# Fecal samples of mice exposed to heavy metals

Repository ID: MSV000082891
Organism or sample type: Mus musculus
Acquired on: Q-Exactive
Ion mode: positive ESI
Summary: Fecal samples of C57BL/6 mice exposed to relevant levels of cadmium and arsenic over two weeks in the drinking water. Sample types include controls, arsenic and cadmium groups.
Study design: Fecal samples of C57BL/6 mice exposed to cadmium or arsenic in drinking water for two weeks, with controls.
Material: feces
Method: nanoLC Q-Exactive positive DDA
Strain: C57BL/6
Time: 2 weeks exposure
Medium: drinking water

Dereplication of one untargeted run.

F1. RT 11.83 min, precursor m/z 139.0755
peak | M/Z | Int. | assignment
1 | 55.0187 | 65 | C3H3O+ (loss of C5H8O)
2 | 55.0552 | 258 | C4H7+ (loss of C4H4O2)
3 | 57.0345 | 156 | C3H5O+ (loss of C5H6O)
4 | 67.0551 | 180 | C5H7+ (loss of C3H4O2)
5 | 69.0344 | 132 | C4H5O+ (loss of C4H6O)
6 | 69.0708 | 966 | C5H9+ (loss of C3H2O2)
7 | 79.0551 | 299 | C6H7+ (loss of C2H4O2)
8 | 81.0706 | 301 | C6H9+ (loss of C2H2O2)
9 | 83.0499 | 445 | C5H7O+ (loss of C3H4O)
10 | 83.0863 | 176 | C6H11+ (loss of C2O2)
11 | 84.9606 | 115 | 
12 | 91.0549 | 209 | C7H7+ (loss of CH4O2)
13 | 93.0705 | 1000 | C7H9+ (loss of CH2O2)
14 | 95.0498 | 779 | C6H7O+ (loss of C2H4O)
15 | 95.0862 | 521 | C7H11+ (loss of CO2)
16 | 97.0291 | 108 | C5H5O2+ (loss of C3H6)
17 | 97.0655 | 565 | C6H9O+ (loss of C2H2O)
18 | 97.1019 | 81 | 
19 | 103.0548 | 98 | C8H7+ (loss of 2 H2O)
20 | 105.0454 | 100 | 
21 | 111.0446 | 185 | C6H7O2+ (loss of C2H4)
22 | 111.0810 | 223 | C7H11O+ (loss of CO)
23 | 111.1174 | 83 | 
24 | 121.0288 | 387 | 
25 | 121.0400 | 239 | 
26 | 121.0653 | 405 | C8H9O+ (loss of H2O)
27 | 121.1017 | 647 | 
28 | 139.0759 | 801 | precursor
Assignment: The ion is C8H11O2+. Confidence 1.00.

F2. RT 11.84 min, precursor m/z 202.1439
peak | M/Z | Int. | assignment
1 | 55.0551 | 15 | 
2 | 57.0709 | 34 | 
3 | 69.0708 | 203 | C5H9+
4 | 71.0500 | 122 | C4H7O+
5 | 72.0816 | 47 | C4H10N+
6 | 81.0707 | 35 | 
7 | 83.0863 | 14 | 
8 | 85.0657 | 17 | 
9 | 86.0971 | 1000 | C5H12N+
10 | 86.1188 | 14 | 
11 | 87.1005 | 12 | 
12 | 93.0708 | 22 | 
13 | 95.0861 | 28 | 
14 | 97.0654 | 44 | C6H9O+
15 | 97.1018 | 29 | 
16 | 99.0810 | 20 | 
17 | 107.0861 | 21 | 
18 | 111.1173 | 227 | C8H15+ (loss of C2H5NO3)
19 | 118.0866 | 30 | 
20 | 121.1016 | 77 | C9H13+ (loss of CH7NO3)
21 | 123.0809 | 16 | 
22 | 132.1023 | 558 | C6H14NO2+ (loss of C4H6O)
23 | 138.1001 | 12 | 
24 | 139.1121 | 336 | C9H15O+ (loss of CH5NO2)
25 | 149.0963 | 27 | 
26 | 156.1386 | 67 | C9H18NO+ (loss of CH2O2)
27 | 157.1227 | 125 | C9H17O2+ (loss of CH3NO)
28 | 167.1070 | 61 | C10H15O2+ (loss of H2O + NH3)
Assignment: The ion is C10H20NO3+. Confidence 0.96.

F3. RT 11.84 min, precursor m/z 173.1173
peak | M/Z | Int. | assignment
1 | 55.0552 | 30 | C4H7+
2 | 57.0344 | 61 | C3H5O+
3 | 59.0501 | 32 | C3H7O+
4 | 61.0116 | 53 | 
5 | 67.0551 | 557 | C5H7+
6 | 71.0500 | 47 | C4H7O+
7 | 71.0863 | 130 | 
8 | 81.0706 | 104 | C6H9+ (loss of C3H8O3)
9 | 83.0862 | 59 | C6H11+ (loss of C3H6O3)
10 | 85.0655 | 56 | C5H9O+ (loss of C4H8O2)
11 | 91.0547 | 32 | C7H7+ (loss of C2H10O3)
12 | 93.0704 | 36 | C7H9+ (loss of C2H8O3)
13 | 95.0861 | 133 | C7H11+ (loss of C2H6O3)
14 | 97.0654 | 52 | C6H9O+ (loss of C3H8O2)
15 | 99.0810 | 145 | C6H11O+ (loss of C3H6O2)
16 | 109.1016 | 1000 | C8H13+ (loss of CH2O2 + H2O)
17 | 111.0810 | 31 | C7H11O+ (loss of C2H6O2)
18 | 113.0602 | 42 | C6H9O2+ (loss of C3H8O)
19 | 113.0966 | 35 | C7H13O+ (loss of C2H4O2)
20 | 117.0914 | 59 | C6H13O2+ (loss of C3H4O)
21 | 119.0858 | 58 | C9H11+ (loss of 3 H2O)
22 | 125.0601 | 184 | 
23 | 127.0757 | 32 | C7H11O2+ (loss of C2H6O)
24 | 127.1120 | 51 | C8H15O+ (loss of CH2O2)
25 | 137.0963 | 56 | C9H13O+ (loss of 2 H2O)
26 | 155.0707 | 33 | 
27 | 155.1069 | 96 | C9H15O2+ (loss of H2O)
28 | 173.1178 | 170 | precursor
Assignment: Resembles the [M+H]+ spectrum of FA 9:2 (m/z 155.1067); the precursor differs by +H2O. That gives C9H17O3+. Reads as water added: a hydrated form, or a less dehydrated ion of the same compound. The formula is firmer than the structure.

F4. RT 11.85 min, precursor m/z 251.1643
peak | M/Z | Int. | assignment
1 | 71.0500 | 507 | C4H7O+
2 | 81.0706 | 540 | C6H9+
3 | 93.0705 | 375 | C7H9+
4 | 95.0862 | 653 | C7H11+
5 | 105.0704 | 454 | C8H9+
6 | 107.0860 | 341 | C8H11+
7 | 109.1016 | 604 | C8H13+
8 | 111.0445 | 315 | C6H7O2+
9 | 119.0859 | 613 | C9H11+
10 | 121.1015 | 372 | C9H13+
11 | 123.0809 | 479 | C8H11O+
12 | 123.1172 | 361 | C9H15+
13 | 131.0860 | 538 | C10H11+
14 | 133.1015 | 291 | C10H13+
15 | 145.1015 | 438 | C11H13+
16 | 147.0808 | 417 | C10H11O+
17 | 159.1172 | 416 | C12H15+ (loss of C3H8O3)
18 | 163.1122 | 283 | C11H15O+ (loss of C4H8O2)
19 | 187.1485 | 675 | C14H19+ (loss of CH2O2 + H2O)
20 | 189.0918 | 423 | C12H13O2+ (loss of C3H10O)
21 | 191.1071 | 402 | C12H15O2+ (loss of C3H8O)
22 | 205.1593 | 1000 | C14H21O+ (loss of CH2O2)
23 | 215.1798 | 292 | 
24 | 233.0810 | 590 | 
25 | 233.1176 | 310 | 
26 | 233.1539 | 673 | C15H21O2+ (loss of H2O)
27 | 233.1897 | 275 | 
28 | 251.1653 | 422 | precursor
Assignment: Likely formula C15H22O3 ([M+H]+, ion C15H23O3+). Confidence 0.99.

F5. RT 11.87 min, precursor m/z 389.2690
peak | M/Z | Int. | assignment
1 | 81.0706 | 174 | C6H9+
2 | 95.0861 | 214 | C7H11+
3 | 107.0861 | 140 | C8H11+
4 | 109.1016 | 148 | C8H13+
5 | 121.1016 | 206 | C9H13+
6 | 137.0600 | 253 | C8H9O2+
7 | 147.1172 | 143 | C11H15+
8 | 149.0600 | 794 | C9H9O2+
9 | 153.0549 | 188 | C8H9O3+
10 | 159.1171 | 202 | C12H15+
11 | 161.0600 | 1000 | C10H9O2+
12 | 175.0757 | 150 | C11H11O2+
13 | 195.0657 | 283 | C10H11O4+
14 | 203.0707 | 556 | C12H11O3+
15 | 247.0604 | 158 | 
16 | 253.0864 | 426 | 
17 | 264.1234 | 147 | 
18 | 267.1023 | 147 | 
19 | 283.0970 | 155 | 
20 | 285.1127 | 943 | 
21 | 309.1130 | 126 | 
22 | 311.0919 | 678 | 
23 | 325.1082 | 171 | 
24 | 327.1231 | 223 | 
25 | 335.2382 | 140 | C24H31O+ (loss of 3 H2O)
26 | 353.2482 | 478 | C24H33O2+ (loss of 2 H2O)
27 | 371.1131 | 873 | 
28 | 371.2585 | 295 | C24H35O3+ (loss of H2O)
Assignment: The ion is C24H37O4+. Confidence 0.98.

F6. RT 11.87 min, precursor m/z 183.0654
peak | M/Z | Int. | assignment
1 | 57.0709 | 62 | 
2 | 67.0551 | 86 | C5H7+
3 | 81.0706 | 139 | C6H9+
4 | 93.0706 | 62 | C7H9+ (loss of C2H2O4)
5 | 95.0498 | 106 | C6H7O+ (loss of C3H4O3)
6 | 95.0862 | 268 | C7H11+ (loss of C2O4)
7 | 105.0340 | 138 | C7H5O+ (loss of C2H6O3)
8 | 105.0704 | 57 | C8H9+ (loss of CH2O4)
9 | 107.0861 | 79 | 
10 | 109.0653 | 86 | C7H9O+ (loss of C2H2O3)
11 | 109.1017 | 212 | 
12 | 113.0602 | 83 | C6H9O2+ (loss of C3H2O2)
13 | 113.9641 | 126 | 
14 | 119.0860 | 111 | 
15 | 121.0652 | 55 | C8H9O+ (loss of CH2O3)
16 | 121.1017 | 62 | 
17 | 123.0445 | 387 | C7H7O2+ (loss of C2H4O2)
18 | 123.0809 | 255 | 
19 | 123.1173 | 136 | 
20 | 137.0964 | 213 | 
21 | 140.0471 | 143 | C7H8O3+•
22 | 141.9590 | 62 | 
23 | 147.0807 | 57 | 
24 | 147.1171 | 153 | 
25 | 155.0706 | 891 | C8H11O3+ (loss of CO)
26 | 165.0914 | 180 | 
27 | 165.1279 | 146 | 
28 | 183.0658 | 1000 | precursor
Assignment: The ion is C9H11O4+. Confidence 1.00.

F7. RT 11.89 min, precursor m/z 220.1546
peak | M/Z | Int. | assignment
1 | 57.0709 | 25 | 
2 | 69.0707 | 67 | C5H9+
3 | 81.0707 | 67 | C6H9+
4 | 93.0705 | 33 | 
5 | 95.0860 | 34 | 
6 | 97.0654 | 35 | 
7 | 97.1018 | 35 | 
8 | 99.0811 | 17 | 
9 | 107.0864 | 26 | 
10 | 111.0809 | 25 | 
11 | 111.1173 | 144 | C8H15+
12 | 119.0861 | 33 | 
13 | 121.1017 | 194 | C9H13+ (loss of CH9NO4)
14 | 123.0810 | 22 | 
15 | 131.0855 | 19 | 
16 | 137.0963 | 19 | 
17 | 139.1121 | 603 | C9H15O+ (loss of CH7NO3)
18 | 149.0965 | 34 | 
19 | 157.1227 | 311 | C9H17O2+ (loss of CH5NO2)
20 | 161.0598 | 22 | 
21 | 161.0963 | 24 | 
22 | 161.1327 | 39 | 
23 | 167.1070 | 38 | 
24 | 175.1487 | 30 | 
25 | 185.1178 | 313 | C10H17O3+ (loss of H2O + NH3)
26 | 193.1592 | 26 | 
27 | 203.1283 | 1000 | C10H19O4+ (loss of NH3)
28 | 204.1320 | 28 | 
Assignment: Likely formula C10H18O4 ([M+NH4]+, ion C10H22NO4+). Confidence 0.99.

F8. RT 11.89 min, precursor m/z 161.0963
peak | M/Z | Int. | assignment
1 | 55.0552 | 97 | C4H7+
2 | 59.0502 | 26 | C3H7O+
3 | 67.0550 | 31 | C5H7+ (loss of C6H6O)
4 | 69.0708 | 62 | C5H9+ (loss of C6H4O)
5 | 71.0500 | 39 | C4H7O+ (loss of C7H6)
6 | 73.0656 | 102 | C4H9O+ (loss of C7H4)
7 | 81.0707 | 41 | C6H9+ (loss of C5H4O)
8 | 83.0863 | 45 | 
9 | 84.9605 | 29 | 
10 | 87.0447 | 88 | 
11 | 89.0604 | 86 | 
12 | 91.0547 | 88 | C7H7+ (loss of C4H6O)
13 | 97.0654 | 55 | C6H9O+ (loss of C5H4)
14 | 97.1019 | 49 | 
15 | 101.0603 | 122 | 
16 | 105.0704 | 178 | C8H9+ (loss of C3H4O)
17 | 115.0545 | 32 | C9H7+ (loss of C2H6O)
18 | 117.0703 | 74 | C9H9+ (loss of C2H4O)
19 | 118.0657 | 47 | 
20 | 119.0860 | 112 | C9H11+ (loss of C2H2O)
21 | 125.0598 | 64 | 
22 | 125.0962 | 24 | 
23 | 129.0547 | 52 | 
24 | 133.0653 | 485 | C9H9O+ (loss of C2H4)
25 | 133.1017 | 116 | C10H13+ (loss of CO)
26 | 134.0607 | 30 | 
27 | 143.0859 | 92 | C11H11+ (loss of H2O)
28 | 161.0965 | 1000 | precursor
Assignment: The ion is C11H13O+. Confidence 0.99.
Ranked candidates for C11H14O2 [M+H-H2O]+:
  3-(4-ethylphenyl)propanoic Acid, CCc1ccc(CCC(=O)O)cc1: 0.11
  Ethyl 3-phenylpropionate, CCOC(=O)CCc1ccccc1: 0.04
  other: 0.85
